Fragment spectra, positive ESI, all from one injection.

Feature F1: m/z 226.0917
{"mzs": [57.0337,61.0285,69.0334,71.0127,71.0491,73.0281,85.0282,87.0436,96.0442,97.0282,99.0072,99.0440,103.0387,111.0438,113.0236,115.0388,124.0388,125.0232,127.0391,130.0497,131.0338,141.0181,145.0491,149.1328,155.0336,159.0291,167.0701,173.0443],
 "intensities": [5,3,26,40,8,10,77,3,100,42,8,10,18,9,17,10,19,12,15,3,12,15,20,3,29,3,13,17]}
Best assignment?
Ion formula C7H16NO7+; adduct and structure open. Eluted at 1.5 min.
Peaks:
57.0337 C3H5O+ (C4H11NO6 lost)
69.0334 C4H5O+ (C3H11NO6 lost)
71.0127 C3H3O2+ (C4H13NO5 lost)
71.0491 C4H7O+ (C3H9NO6 lost)
73.0281 C3H5O2+ (C4H11NO5 lost)
85.0282 C4H5O2+ (C3H11NO5 lost)
97.0282 C5H5O2+ (C2H11NO5 lost)
99.0072 C4H3O3+ (C3H13NO4 lost)
99.0440 C5H7O2+ (C2H9NO5 lost)
103.0387 C4H7O3+ (C3H9NO4 lost)
111.0438 C6H7O2+ (CH9NO5 lost)
113.0236 C5H5O3+ (C2H11NO4 lost)
115.0388 C5H7O3+ (C2H9NO4 lost)
125.0232 C6H5O3+ (CH11NO4 lost)
127.0391 C6H7O3+ (CH9NO4 lost)
131.0338 C5H7O4+ (C2H9NO3 lost)
141.0181 C6H5O4+ (CH11NO3 lost)
145.0491 C6H9O4+ (CH7NO3 lost)
155.0336 C7H7O4+ (H9NO3 lost)
173.0443 C7H9O5+ (2 H2O + NH3 lost)

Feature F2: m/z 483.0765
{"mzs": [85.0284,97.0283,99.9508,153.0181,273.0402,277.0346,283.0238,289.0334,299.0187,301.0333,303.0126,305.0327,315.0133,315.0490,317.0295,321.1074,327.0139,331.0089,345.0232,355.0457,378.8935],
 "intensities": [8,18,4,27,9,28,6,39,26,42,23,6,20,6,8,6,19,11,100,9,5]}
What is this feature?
Ion formula C20H19O14+; adduct and structure open. Another ion of the same compound would help confirm this. Eluted at 1.6 min.
Peaks:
85.0284 C4H5O2+
97.0283 C5H5O2+
153.0181 C7H5O4+
277.0346 C13H9O7+
289.0334 C14H9O7+ (C6H10O7 lost)
301.0333 C15H9O7+ (C5H10O7 lost)
315.0490 C16H11O7+ (C4H8O7 lost)
317.0295 C15H9O8+ (C5H10O6 lost)
345.0232 C16H9O9+ (C4H10O5 lost)

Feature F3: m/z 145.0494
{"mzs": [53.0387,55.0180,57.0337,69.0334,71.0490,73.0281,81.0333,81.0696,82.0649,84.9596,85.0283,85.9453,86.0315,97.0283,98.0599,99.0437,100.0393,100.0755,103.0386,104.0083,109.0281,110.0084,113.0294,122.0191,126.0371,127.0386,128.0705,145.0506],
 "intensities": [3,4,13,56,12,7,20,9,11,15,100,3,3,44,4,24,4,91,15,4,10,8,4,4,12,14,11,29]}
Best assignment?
Ion formula C6H9O4+; adduct and structure open. Eluted at 1.6 min.
Peaks:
55.0180 C3H3O+ (C3H6O3 lost)
57.0337 C3H5O+ (C3H4O3 lost)
69.0334 C4H5O+ (C2H4O3 lost)
71.0490 C4H7O+ (C2H2O3 lost)
73.0281 C3H5O2+ (C3H4O2 lost)
81.0333 C5H5O+ (CH2O2 + H2O lost)
85.0283 C4H5O2+ (C2H4O2 lost)
97.0283 C5H5O2+ (CH4O2 lost)
99.0437 C5H7O2+ (CH2O2 lost)
103.0386 C4H7O3+ (C2H2O lost)
109.0281 C6H5O2+ (2 H2O lost)
127.0386 C6H7O3+ (H2O lost)
145.0506 C6H9O4+ (precursor)

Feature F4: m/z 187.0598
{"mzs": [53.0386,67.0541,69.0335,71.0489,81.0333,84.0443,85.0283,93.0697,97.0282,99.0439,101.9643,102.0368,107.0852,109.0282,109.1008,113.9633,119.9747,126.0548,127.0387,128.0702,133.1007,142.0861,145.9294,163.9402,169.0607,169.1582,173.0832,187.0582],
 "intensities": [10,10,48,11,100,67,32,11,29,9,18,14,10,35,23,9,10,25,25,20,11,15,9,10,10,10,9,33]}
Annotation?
Ion formula C8H11O5+; adduct and structure open. Eluted at 1.5 min.
Ranked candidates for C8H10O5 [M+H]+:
18% [(1R,5S,6S)-5,6-dihydroxy-4-oxocyclohex-2-en-1-yl] acetate, CC(=O)OC1C=CC(=O)C(O)C1O
10% (7-hydroxy-3-oxo-2-oxabicyclo[2.2.1]heptan-6-yl) acetate, CC(=O)OC1CC2C(=O)OC1C2O
7% [(1S,2S,6R)-2,6-dihydroxy-5-oxocyclohex-3-en-1-yl] acetate, CC(=O)OC1C(O)C=CC(=O)C1O
65% other
Peaks:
53.0386 C4H5+ (C4H6O5 lost)
67.0541 C5H7+ (C3H4O5 lost)
69.0335 C4H5O+ (C4H6O4 lost)
71.0489 C4H7O+ (C4H4O4 lost)
81.0333 C5H5O+ (C3H6O4 lost)
85.0283 C4H5O2+ (C4H6O3 lost)
97.0282 C5H5O2+ (C3H6O3 lost)
99.0439 C5H7O2+ (C3H4O3 lost)
109.0282 C6H5O2+ (C2H6O3 lost)
127.0387 C6H7O3+ (C2H4O2 lost)
187.0582 C8H11O5+ (precursor)

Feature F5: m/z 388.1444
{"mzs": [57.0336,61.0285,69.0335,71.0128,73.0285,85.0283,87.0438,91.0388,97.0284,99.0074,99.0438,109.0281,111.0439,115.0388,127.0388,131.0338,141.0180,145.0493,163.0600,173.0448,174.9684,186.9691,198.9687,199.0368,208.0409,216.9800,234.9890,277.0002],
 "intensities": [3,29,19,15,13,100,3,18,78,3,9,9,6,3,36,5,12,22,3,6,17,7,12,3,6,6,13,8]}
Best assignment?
Ion C13H26NO12+, likely [M+NH4]+ of C13H22O12; structure open. Eluted at 1.5 min.
Peaks:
61.0285 C2H5O2+
69.0335 C4H5O+
71.0128 C3H3O2+
73.0285 C3H5O2+
85.0283 C4H5O2+
91.0388 C3H7O3+
97.0284 C5H5O2+
99.0438 C5H7O2+
109.0281 C6H5O2+
111.0439 C6H7O2+
127.0388 C6H7O3+
131.0338 C5H7O4+
141.0180 C6H5O4+
145.0493 C6H9O4+
173.0448 C7H9O5+

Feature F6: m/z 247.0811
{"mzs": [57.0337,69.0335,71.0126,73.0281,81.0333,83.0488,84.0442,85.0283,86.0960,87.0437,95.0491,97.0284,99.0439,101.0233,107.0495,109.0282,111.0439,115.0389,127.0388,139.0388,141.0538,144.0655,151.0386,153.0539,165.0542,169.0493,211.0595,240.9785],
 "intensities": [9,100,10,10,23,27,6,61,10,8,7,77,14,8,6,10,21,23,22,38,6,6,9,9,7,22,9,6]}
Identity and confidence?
The ion is best explained as C10H15O7+. Eluted at 1.5 min.
Peaks:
57.0337 C3H5O+ (C7H10O6 lost)
69.0335 C4H5O+ (C6H10O6 lost)
71.0126 C3H3O2+ (C7H12O5 lost)
73.0281 C3H5O2+ (C7H10O5 lost)
81.0333 C5H5O+ (C5H10O6 lost)
83.0488 C5H7O+ (C5H8O6 lost)
85.0283 C4H5O2+ (C6H10O5 lost)
87.0437 C4H7O2+ (C6H8O5 lost)
95.0491 C6H7O+ (C4H8O6 lost)
97.0284 C5H5O2+ (C5H10O5 lost)
99.0439 C5H7O2+ (C5H8O5 lost)
101.0233 C4H5O3+ (C6H10O4 lost)
107.0495 C7H7O+ (C3H8O6 lost)
109.0282 C6H5O2+ (C4H10O5 lost)
111.0439 C6H7O2+ (C4H8O5 lost)
115.0389 C5H7O3+ (C5H8O4 lost)
127.0388 C6H7O3+ (C4H8O4 lost)
139.0388 C7H7O3+ (C3H8O4 lost)
141.0538 C7H9O3+ (C3H6O4 lost)
151.0386 C8H7O3+ (C2H8O4 lost)
153.0539 C8H9O3+ (C2H6O4 lost)
165.0542 C9H9O3+ (CH6O4 lost)
169.0493 C8H9O4+ (C2H6O3 lost)
211.0595 C10H11O5+ (2 H2O lost)

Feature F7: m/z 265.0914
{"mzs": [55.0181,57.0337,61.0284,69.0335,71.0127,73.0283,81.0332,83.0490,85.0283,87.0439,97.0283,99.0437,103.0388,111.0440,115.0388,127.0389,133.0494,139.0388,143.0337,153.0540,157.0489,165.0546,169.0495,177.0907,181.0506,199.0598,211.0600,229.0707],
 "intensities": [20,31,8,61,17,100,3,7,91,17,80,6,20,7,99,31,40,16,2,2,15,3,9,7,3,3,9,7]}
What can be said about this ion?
Ion formula C10H17O8+; adduct and structure open. Eluted at 1.4 min.
Peaks:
55.0181 C3H3O+
57.0337 C3H5O+
61.0284 C2H5O2+
69.0335 C4H5O+ (C6H12O7 lost)
71.0127 C3H3O2+ (C7H14O6 lost)
73.0283 C3H5O2+ (C7H12O6 lost)
83.0490 C5H7O+ (C5H10O7 lost)
85.0283 C4H5O2+ (C6H12O6 lost)
87.0439 C4H7O2+ (C6H10O6 lost)
97.0283 C5H5O2+ (C5H12O6 lost)
99.0437 C5H7O2+ (C5H10O6 lost)
103.0388 C4H7O3+ (C6H10O5 lost)
111.0440 C6H7O2+ (C4H10O6 lost)
115.0388 C5H7O3+ (C5H10O5 lost)
127.0389 C6H7O3+ (C4H10O5 lost)
133.0494 C5H9O4+ (C5H8O4 lost)
139.0388 C7H7O3+ (C3H10O5 lost)
157.0489 C7H9O4+ (C3H8O4 lost)
169.0495 C8H9O4+ (C2H8O4 lost)
211.0600 C10H11O5+ (3 H2O lost)
229.0707 C10H13O6+ (2 H2O lost)

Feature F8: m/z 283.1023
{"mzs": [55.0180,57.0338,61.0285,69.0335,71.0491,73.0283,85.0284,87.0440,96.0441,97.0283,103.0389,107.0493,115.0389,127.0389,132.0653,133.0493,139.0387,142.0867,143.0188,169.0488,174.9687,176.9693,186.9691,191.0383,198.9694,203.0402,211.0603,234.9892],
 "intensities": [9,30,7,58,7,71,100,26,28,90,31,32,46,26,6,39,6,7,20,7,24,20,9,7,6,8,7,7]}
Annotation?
Ion C10H19O9+, likely [M+H]+ of C10H18O9; structure open. Eluted at 1.4 min.
Peaks:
55.0180 C3H3O+
57.0338 C3H5O+
61.0285 C2H5O2+
69.0335 C4H5O+
71.0491 C4H7O+
73.0283 C3H5O2+
85.0284 C4H5O2+ (C6H14O7 lost)
87.0440 C4H7O2+ (C6H12O7 lost)
97.0283 C5H5O2+ (C5H14O7 lost)
103.0389 C4H7O3+ (C6H12O6 lost)
107.0493 C7H7O+ (C3H12O8 lost)
115.0389 C5H7O3+ (C5H12O6 lost)
127.0389 C6H7O3+ (C4H12O6 lost)
133.0493 C5H9O4+ (C5H10O5 lost)
139.0387 C7H7O3+ (C3H12O6 lost)
143.0188 C2H7O7+ (C8H12O2 lost)
169.0488 C8H9O4+ (C2H10O5 lost)
203.0402 C4H11O9+ (C6H8 lost)
211.0603 C10H11O5+ (H8O4 lost)

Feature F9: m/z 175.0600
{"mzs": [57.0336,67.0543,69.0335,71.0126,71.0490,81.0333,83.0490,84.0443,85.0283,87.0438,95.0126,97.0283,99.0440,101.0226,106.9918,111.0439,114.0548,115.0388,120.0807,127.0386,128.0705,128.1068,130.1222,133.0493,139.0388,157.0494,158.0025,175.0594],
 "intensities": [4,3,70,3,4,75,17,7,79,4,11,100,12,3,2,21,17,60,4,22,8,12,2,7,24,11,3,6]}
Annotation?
Ion formula C7H11O5+; adduct and structure open. Another ion of the same compound would help confirm this. Eluted at 1.5 min.
Peaks:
69.0335 C4H5O+ (C3H6O4 lost)
81.0333 C5H5O+ (C2H6O4 lost)
83.0490 C5H7O+ (C2H4O4 lost)
85.0283 C4H5O2+ (C3H6O3 lost)
95.0126 C5H3O2+ (C2H8O3 lost)
97.0283 C5H5O2+ (C2H6O3 lost)
99.0440 C5H7O2+ (C2H4O3 lost)
111.0439 C6H7O2+ (CH2O2 + H2O lost)
115.0388 C5H7O3+ (C2H4O2 lost)
127.0386 C6H7O3+ (CH4O2 lost)
133.0493 C5H9O4+ (C2H2O lost)
139.0388 C7H7O3+ (2 H2O lost)
157.0494 C7H9O4+ (H2O lost)
175.0594 C7H11O5+ (precursor)

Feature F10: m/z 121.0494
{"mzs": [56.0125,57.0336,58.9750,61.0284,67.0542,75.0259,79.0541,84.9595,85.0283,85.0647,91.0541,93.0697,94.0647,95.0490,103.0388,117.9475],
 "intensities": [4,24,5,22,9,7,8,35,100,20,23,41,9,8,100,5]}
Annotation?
Ion C4H9O4+, likely [M+H]+ of C4H8O4; structure open. Eluted at 1.5 min.
Ranked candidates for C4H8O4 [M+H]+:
17% 3,3-dihydroxybutanoic acid, CC(O)(O)CC(=O)O
12% Erythrulose, O=C(CO)C(O)CO
9% Glycolaldehyde dimer, OC1COC(O)CO1
62% other
Peaks:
57.0336 C3H5O+ (CH2O2 + H2O lost)
61.0284 C2H5O2+ (C2H4O2 lost)
85.0283 C4H5O2+ (2 H2O lost)
103.0388 C4H7O3+ (H2O lost)

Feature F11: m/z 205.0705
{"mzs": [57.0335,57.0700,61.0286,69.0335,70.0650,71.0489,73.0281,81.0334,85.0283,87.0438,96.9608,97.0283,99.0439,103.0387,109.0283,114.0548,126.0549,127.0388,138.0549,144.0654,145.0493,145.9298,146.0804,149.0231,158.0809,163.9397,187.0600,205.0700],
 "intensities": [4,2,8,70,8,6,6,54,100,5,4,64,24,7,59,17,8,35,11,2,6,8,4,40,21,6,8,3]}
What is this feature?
Ion formula C8H13O6+; adduct and structure open. Eluted at 1.5 min.
Peaks:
57.0335 C3H5O+ (C5H8O5 lost)
61.0286 C2H5O2+ (C6H8O4 lost)
69.0335 C4H5O+ (C4H8O5 lost)
71.0489 C4H7O+ (C4H6O5 lost)
73.0281 C3H5O2+ (C5H8O4 lost)
81.0334 C5H5O+ (C3H8O5 lost)
85.0283 C4H5O2+ (C4H8O4 lost)
87.0438 C4H7O2+ (C4H6O4 lost)
97.0283 C5H5O2+ (C3H8O4 lost)
99.0439 C5H7O2+ (C3H6O4 lost)
103.0387 C4H7O3+ (C4H6O3 lost)
109.0283 C6H5O2+ (C2H8O4 lost)
127.0388 C6H7O3+ (C2H6O3 lost)
145.0493 C6H9O4+ (C2H4O2 lost)
187.0600 C8H11O5+ (H2O lost)
205.0700 C8H13O6+ (precursor)

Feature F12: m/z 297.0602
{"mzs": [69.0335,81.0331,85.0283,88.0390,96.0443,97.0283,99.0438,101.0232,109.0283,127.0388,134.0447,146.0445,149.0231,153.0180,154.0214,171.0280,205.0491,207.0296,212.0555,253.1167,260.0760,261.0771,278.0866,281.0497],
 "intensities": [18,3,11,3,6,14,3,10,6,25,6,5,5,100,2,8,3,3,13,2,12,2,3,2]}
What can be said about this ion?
Ion formula C13H13O8+; adduct and structure open. Eluted at 1.6 min.
Peaks:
69.0335 C4H5O+
85.0283 C4H5O2+
97.0283 C5H5O2+
101.0232 C4H5O3+ (C9H8O5 lost)
109.0283 C6H5O2+ (C7H8O6 lost)
127.0388 C6H7O3+ (C7H6O5 lost)
149.0231 C8H5O3+ (C5H8O5 lost)
153.0180 C7H5O4+ (C6H8O4 lost)
171.0280 C7H7O5+ (C6H6O3 lost)

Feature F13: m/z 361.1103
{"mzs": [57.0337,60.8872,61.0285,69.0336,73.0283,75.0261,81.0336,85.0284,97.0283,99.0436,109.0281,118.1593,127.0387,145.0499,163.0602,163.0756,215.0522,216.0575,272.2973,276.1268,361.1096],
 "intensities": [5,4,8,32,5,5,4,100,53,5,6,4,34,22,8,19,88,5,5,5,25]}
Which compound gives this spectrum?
Ion C13H22NaO10+, likely [M+Na]+ of C13H22O10; structure open. Another ion of the same compound would help confirm this. Eluted at 1.5 min.
Peaks:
57.0337 C3H5O+
61.0285 C2H5O2+
69.0336 C4H5O+
73.0283 C3H5O2+
81.0336 C5H5O+
85.0284 C4H5O2+
97.0283 C5H5O2+
99.0436 C5H7O2+
109.0281 C6H5O2+
127.0387 C6H7O3+
145.0499 C6H9O4+
163.0602 C6H11O5+ (C7H11NaO5 lost)
163.0756 C10H11O2+ (C3H11NaO8 lost)
215.0522 C7H12NaO6+ (C6H10O4 lost)
361.1096 C13H22NaO10+ (precursor)

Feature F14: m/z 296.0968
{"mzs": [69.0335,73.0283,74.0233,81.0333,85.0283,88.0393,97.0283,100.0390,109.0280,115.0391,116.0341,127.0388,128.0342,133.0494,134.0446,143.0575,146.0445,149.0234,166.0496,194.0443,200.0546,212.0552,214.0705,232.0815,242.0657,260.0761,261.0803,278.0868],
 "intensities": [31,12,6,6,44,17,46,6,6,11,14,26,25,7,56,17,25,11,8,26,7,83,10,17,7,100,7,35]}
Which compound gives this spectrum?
Ion C10H18NO9+, likely [M+H]+ of C10H17NO9; structure open. Likely class: Carboxylic acids and derivatives. Eluted at 1.5 min.
Ranked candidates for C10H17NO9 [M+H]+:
27% O=C(O)CC(NCC(=O)C(O)C(O)C(O)CO)C(=O)O
6% O=C(O)CC(NCC1(O)OC(CO)C(O)C1O)C(=O)O
67% other
Peaks:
69.0335 C4H5O+
73.0283 C3H5O2+
74.0233 C2H4NO2+
81.0333 C5H5O+
85.0283 C4H5O2+
88.0393 C3H6NO2+
97.0283 C5H5O2+ (C5H13NO7 lost)
100.0390 C4H6NO2+ (C6H12O7 lost)
109.0280 C6H5O2+ (C4H13NO7 lost)
115.0391 C5H7O3+ (C5H11NO6 lost)
116.0341 C4H6NO3+ (C6H12O6 lost)
127.0388 C6H7O3+ (C4H11NO6 lost)
128.0342 C5H6NO3+ (C5H12O6 lost)
133.0494 C5H9O4+ (C5H9NO5 lost)
134.0446 C4H8NO4+ (C6H10O5 lost)
146.0445 C5H8NO4+ (C5H10O5 lost)
149.0234 C8H5O3+ (C2H13NO6 lost)
166.0496 C8H8NO3+ (C2H10O6 lost)
194.0443 C9H8NO4+ (CH10O5 lost)
200.0546 C8H10NO5+ (C2H8O4 lost)
212.0552 C9H10NO5+ (CH8O4 lost)
214.0705 C9H12NO5+ (CH6O4 lost)
232.0815 C9H14NO6+ (CH2O2 + H2O lost)
242.0657 C10H12NO6+ (3 H2O lost)
260.0761 C10H14NO7+ (2 H2O lost)
278.0868 C10H16NO8+ (H2O lost)

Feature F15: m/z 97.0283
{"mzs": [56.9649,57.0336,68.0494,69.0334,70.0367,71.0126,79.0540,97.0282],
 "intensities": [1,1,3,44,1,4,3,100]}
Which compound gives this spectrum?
Ion formula C5H5O2+; adduct and structure open. Possibly formed in the source. Eluted at 1.4 min.
Peaks:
69.0334 C4H5O+ (CO lost)
71.0126 C3H3O2+ (C2H2 lost)
97.0282 C5H5O2+ (precursor)

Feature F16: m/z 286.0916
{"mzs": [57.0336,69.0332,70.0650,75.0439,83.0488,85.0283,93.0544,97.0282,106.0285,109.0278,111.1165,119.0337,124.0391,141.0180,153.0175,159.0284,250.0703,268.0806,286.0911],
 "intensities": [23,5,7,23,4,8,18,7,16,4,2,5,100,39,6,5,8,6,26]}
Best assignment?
Ion formula C12H16NO7+; adduct and structure open. Eluted at 1.6 min.
Ranked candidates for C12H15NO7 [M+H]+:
11% O=CC(O)C(O)C(O)C(O)COC(=O)c1ccncc1
89% other
Peaks:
57.0336 C3H5O+
69.0332 C4H5O+
70.0650 C4H8N+
75.0439 C3H7O2+
83.0488 C5H7O+
85.0283 C4H5O2+
93.0544 C3H9O3+ (C9H7NO4 lost)
97.0282 C5H5O2+ (C7H11NO5 lost)
106.0285 C6H4NO+ (C6H12O6 lost)
119.0337 C4H7O4+ (C8H9NO3 lost)
124.0391 C6H6NO2+ (C6H10O5 lost)
141.0180 C6H5O4+ (C6H11NO3 lost)
153.0175 C7H5O4+ (C5H11NO3 lost)
159.0284 C6H7O5+ (C6H9NO2 lost)
250.0703 C12H12NO5+ (2 H2O lost)
268.0806 C12H14NO6+ (H2O lost)
286.0911 C12H16NO7+ (precursor)

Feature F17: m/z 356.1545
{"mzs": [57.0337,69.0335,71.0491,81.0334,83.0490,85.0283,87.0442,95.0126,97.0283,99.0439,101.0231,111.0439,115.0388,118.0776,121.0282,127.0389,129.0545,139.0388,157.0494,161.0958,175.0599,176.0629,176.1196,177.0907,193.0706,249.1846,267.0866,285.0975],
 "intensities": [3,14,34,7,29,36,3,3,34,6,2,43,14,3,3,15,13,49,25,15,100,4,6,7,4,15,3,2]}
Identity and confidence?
Ion C13H26NO10+, likely [M+NH4]+ of C13H22O10; structure open. Eluted at 1.5 min.
Peaks:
69.0335 C4H5O+
71.0491 C4H7O+
81.0334 C5H5O+
83.0490 C5H7O+
85.0283 C4H5O2+
97.0283 C5H5O2+
99.0439 C5H7O2+
111.0439 C6H7O2+
115.0388 C5H7O3+
127.0389 C6H7O3+
129.0545 C6H9O3+
139.0388 C7H7O3+
157.0494 C7H9O4+ (C6H17NO6 lost)
161.0958 C11H13O+ (C2H13NO9 lost)
175.0599 C7H11O5+ (C6H15NO5 lost)
177.0907 C11H13O2+ (C2H13NO8 lost)

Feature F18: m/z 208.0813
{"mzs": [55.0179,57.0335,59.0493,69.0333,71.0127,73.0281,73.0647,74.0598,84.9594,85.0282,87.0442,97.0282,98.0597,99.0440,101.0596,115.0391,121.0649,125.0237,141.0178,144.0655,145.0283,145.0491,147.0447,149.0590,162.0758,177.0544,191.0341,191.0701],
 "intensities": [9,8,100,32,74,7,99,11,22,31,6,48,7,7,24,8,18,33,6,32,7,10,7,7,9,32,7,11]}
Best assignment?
Ion formula C7H14NO6+; adduct and structure open. Eluted at 1.5 min.
Peaks:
55.0179 C3H3O+ (C4H11NO5 lost)
57.0335 C3H5O+ (C4H9NO5 lost)
59.0493 C3H7O+ (C4H7NO5 lost)
69.0333 C4H5O+ (C3H9NO5 lost)
71.0127 C3H3O2+ (C4H11NO4 lost)
73.0281 C3H5O2+ (C4H9NO4 lost)
73.0647 C4H9O+ (C3H5NO5 lost)
85.0282 C4H5O2+ (C3H9NO4 lost)
87.0442 C4H7O2+ (C3H7NO4 lost)
97.0282 C5H5O2+ (C2H9NO4 lost)
99.0440 C5H7O2+ (C2H7NO4 lost)
101.0596 C5H9O2+ (C2H5NO4 lost)
115.0391 C5H7O3+ (C2H7NO3 lost)
125.0237 C6H5O3+ (CH9NO3 lost)
141.0178 C6H5O4+ (CH9NO2 lost)
145.0491 C6H9O4+ (CH5NO2 lost)
162.0758 C6H12NO4+ (CH2O2 lost)

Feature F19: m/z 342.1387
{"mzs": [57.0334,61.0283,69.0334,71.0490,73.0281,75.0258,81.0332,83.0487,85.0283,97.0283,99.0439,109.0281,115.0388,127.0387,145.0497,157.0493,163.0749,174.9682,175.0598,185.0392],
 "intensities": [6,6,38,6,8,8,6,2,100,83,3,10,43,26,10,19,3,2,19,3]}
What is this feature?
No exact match. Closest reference: Palatinose, OCC1OC(OCC2OC(O)(CO)C(O)C2O)C(O)C(O)C1O ([M+NH4]+ 360.1500), shifted by -18.0106 (-H2O). That gives C12H24NO10+. The scaffold is a hypothesis. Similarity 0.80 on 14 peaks. Eluted at 1.5 min.
Peaks:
57.0334 C3H5O+
61.0283 C2H5O2+
69.0334 C4H5O+
71.0490 C4H7O+
73.0281 C3H5O2+
81.0332 C5H5O+
85.0283 C4H5O2+
97.0283 C5H5O2+
99.0439 C5H7O2+
109.0281 C6H5O2+
115.0388 C5H7O3+
127.0387 C6H7O3+
145.0497 C6H9O4+ (C6H15NO6 lost)

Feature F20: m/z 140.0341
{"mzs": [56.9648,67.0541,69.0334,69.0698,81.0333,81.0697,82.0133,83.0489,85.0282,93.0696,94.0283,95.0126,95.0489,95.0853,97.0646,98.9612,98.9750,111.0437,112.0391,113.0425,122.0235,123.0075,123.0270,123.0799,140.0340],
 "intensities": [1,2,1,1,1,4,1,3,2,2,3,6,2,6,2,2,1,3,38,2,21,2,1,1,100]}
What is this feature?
Ion C6H6NO3+, likely [M+H]+ of C6H5NO3; structure open. Eluted at 1.5 min.
Ranked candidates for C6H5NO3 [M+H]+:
16% 5-Hydroxypicolinic acid, O=C(O)c1ccc(O)cn1
3% 2-oxo-3H-pyridine-6-carboxylic acid, O=C1CC=CC(C(=O)O)=N1
81% other
Peaks:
85.0282 C4H5O2+ (C2HNO lost)
94.0283 C5H4NO+ (CH2O2 lost)
95.0126 C5H3O2+ (CH3NO lost)
112.0391 C5H6NO2+ (CO lost)
122.0235 C6H4NO2+ (H2O lost)
140.0340 C6H6NO3+ (precursor)

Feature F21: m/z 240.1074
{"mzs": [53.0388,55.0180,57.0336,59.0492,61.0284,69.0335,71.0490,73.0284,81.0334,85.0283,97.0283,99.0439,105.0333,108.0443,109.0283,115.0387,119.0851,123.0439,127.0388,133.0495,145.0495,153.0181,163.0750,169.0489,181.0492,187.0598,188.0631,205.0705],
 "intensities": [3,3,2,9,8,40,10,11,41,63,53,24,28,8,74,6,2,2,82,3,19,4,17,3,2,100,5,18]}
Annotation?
Ion C8H18NO7+, likely [M+NH4]+ of C8H14O7; structure open. Eluted at 1.6 min.
Peaks:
59.0492 C3H7O+ (C5H11NO6 lost)
61.0284 C2H5O2+ (C6H13NO5 lost)
69.0335 C4H5O+ (C4H13NO6 lost)
71.0490 C4H7O+ (C4H11NO6 lost)
73.0284 C3H5O2+ (C5H13NO5 lost)
81.0334 C5H5O+ (C3H13NO6 lost)
85.0283 C4H5O2+ (C4H13NO5 lost)
97.0283 C5H5O2+ (C3H13NO5 lost)
99.0439 C5H7O2+ (C3H11NO5 lost)
105.0333 C7H5O+ (CH13NO6 lost)
109.0283 C6H5O2+ (C2H13NO5 lost)
115.0387 C5H7O3+ (C3H11NO4 lost)
127.0388 C6H7O3+ (C2H11NO4 lost)
145.0495 C6H9O4+ (C2H9NO3 lost)
187.0598 C8H11O5+ (2 H2O + NH3 lost)
205.0705 C8H13O6+ (H2O + NH3 lost)

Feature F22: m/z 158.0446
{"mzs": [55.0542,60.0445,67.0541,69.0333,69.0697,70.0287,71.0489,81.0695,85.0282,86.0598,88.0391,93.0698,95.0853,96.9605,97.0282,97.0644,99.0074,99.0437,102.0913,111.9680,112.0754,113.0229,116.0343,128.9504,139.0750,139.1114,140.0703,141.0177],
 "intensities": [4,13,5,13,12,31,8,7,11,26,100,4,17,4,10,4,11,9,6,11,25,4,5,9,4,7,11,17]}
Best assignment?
Ion formula C6H8NO4+; adduct and structure open. Eluted at 1.6 min.
Peaks:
60.0445 C2H6NO+ (C4H2O3 lost)
67.0541 C5H7+ (CHNO4 lost)
69.0333 C4H5O+ (C2H3NO3 lost)
70.0287 C3H4NO+ (C3H4O3 lost)
71.0489 C4H7O+ (C2HNO3 lost)
85.0282 C4H5O2+ (C2H3NO2 lost)
86.0598 C4H8NO+ (C2O3 lost)
88.0391 C3H6NO2+ (C3H2O2 lost)
97.0282 C5H5O2+ (CH3NO2 lost)
99.0074 C4H3O3+ (C2H5NO lost)
99.0437 C5H7O2+ (CHNO2 lost)
116.0343 C4H6NO3+ (C2H2O lost)
141.0177 C6H5O4+ (NH3 lost)

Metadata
Listed for the study as a whole: Aspergillaceae sp., Meruliaceae sp.
Acquired on: Q Exactive Plus
Run details: material: unwetted wood shavings; extract: 50/50 methanol/water
Project: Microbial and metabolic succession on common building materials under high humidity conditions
Keywords: metabolomics, built environment, wood
